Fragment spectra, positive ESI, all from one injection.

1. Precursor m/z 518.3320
81.0705: 93 (C6H9+), 87.0446: 77 (C4H7O2+), 91.0395: 83 (C3H7O3+), 91.0547: 181 (C7H7+)
93.0704: 492 (C7H9+), 105.0702: 304 (C8H9+), 107.0859: 231 (C8H11+), 109.1015: 171 (C8H13+)
113.0600: 163 (C6H9O2+), 117.0549: 89 (C5H9O3+), 117.0912: 430 (C6H13O2+), 121.0650: 119 (C8H9O+)
121.1014: 92 (C9H13+), 123.1170: 86 (C9H15+), 131.0704: 313 (C6H11O3+), 132.0445: 92
133.1013: 999 (C10H13+), 145.0860: 193 (C7H13O3+), 149.0809: 102 (C6H13O4+), 151.1118: 778 (C10H15O+)
161.0960: 186 (C11H13O+), 175.1330: 154 (C9H19O3+), 179.1066: 738 (C11H15O2+), 188.0706: 75 (C11H10NO2+)
207.1224: 110 (C9H19O5+), 237.1483: 87 (C14H21O3+), 307.1073: 82, 323.2062: 178 (C15H31O7+)
Call: C26H48NO9+; most likely C26H44O9 as [M+NH4]+. No structure assigned. Estimated probability 0.95. Eluted at 574 s.

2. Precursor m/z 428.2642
83.0861: 63 (C6H11+), 97.0652: 53 (C6H9O+), 97.1016: 298 (C7H13+), 111.1172: 153 (C8H15+)
117.0549: 999 (C5H9O3+), 121.0286: 89 (C7H5O2+), 121.0651: 65 (C8H9O+), 121.1013: 88 (C9H13+)
133.0649: 62 (C9H9O+), 135.0806: 61 (C9H11O+), 139.1117: 154 (C9H15O+), 147.0440: 98 (C9H7O2+)
147.0803: 103 (C10H11O+), 149.0961: 85 (C10H13O+), 157.1222: 153 (C9H17O2+), 161.0810: 68 (C7H13O4+)
177.0909: 56 (C11H13O2+), 179.0704: 53 (C10H11O3+), 221.0808: 148 (C12H13O4+), 259.1694: 84
275.1640: 73, 281.1020: 184, 299.1122: 61 (C14H19O7+), 329.1751: 55 (C20H25O4+ (loss of C2H13NO3))
333.2058: 432 (C20H29O4+ (loss of C2H9NO3)), 361.2008: 77 (C21H29O5+ (loss of CH9NO2)), 375.2160: 52, 393.2272: 876 (C22H33O6+ (loss of H2O + NH3))
Call: C22H38NO7+; most likely C22H34O7 as [M+NH4]+. No structure assigned. Estimated probability 0.99. Eluted at 575 s.

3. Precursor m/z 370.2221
83.0861: 69 (C6H11+), 107.0859: 51 (C8H11+), 109.1015: 66 (C8H13+), 117.0549: 999 (C5H9O3+)
121.1014: 52 (C9H13+), 133.0648: 50 (C9H9O+), 147.0804: 125 (C10H11O+), 161.0961: 70 (C11H13O+)
177.0546: 54 (C10H9O3+), 177.0910: 51 (C11H13O2+), 215.1433: 53, 231.1379: 74
233.1538: 63 (C15H21O2+), 237.1116: 80 (C13H17O4+), 243.1380: 86 (C16H19O2+), 247.1693: 60 (C16H23O2+)
251.1277: 197 (C14H19O4+), 261.1490: 66 (C16H21O3+), 275.1646: 132 (C17H23O3+ (loss of C2H9NO3)), 275.2005: 60 (C18H27O2+ (loss of CH5NO4))
289.2167: 51, 293.1760: 81 (C17H25O4+ (loss of C2H7NO2)), 303.1593: 85 (C18H23O4+ (loss of CH9NO2)), 303.1956: 61
307.1909: 297 (C18H27O4+ (loss of CH5NO2)), 321.1701: 110 (C18H25O5+ (loss of CH7NO)), 335.1858: 343 (C19H27O5+ (loss of H2O + NH3)), 335.2221: 50
Call: C19H32NO6+; most likely C19H28O6 as [M+NH4]+. No structure assigned. Estimated probability 0.98. Eluted at 575 s.

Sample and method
Source given for the study: environmental samples
Mass spectrometer: Q Exactive
Study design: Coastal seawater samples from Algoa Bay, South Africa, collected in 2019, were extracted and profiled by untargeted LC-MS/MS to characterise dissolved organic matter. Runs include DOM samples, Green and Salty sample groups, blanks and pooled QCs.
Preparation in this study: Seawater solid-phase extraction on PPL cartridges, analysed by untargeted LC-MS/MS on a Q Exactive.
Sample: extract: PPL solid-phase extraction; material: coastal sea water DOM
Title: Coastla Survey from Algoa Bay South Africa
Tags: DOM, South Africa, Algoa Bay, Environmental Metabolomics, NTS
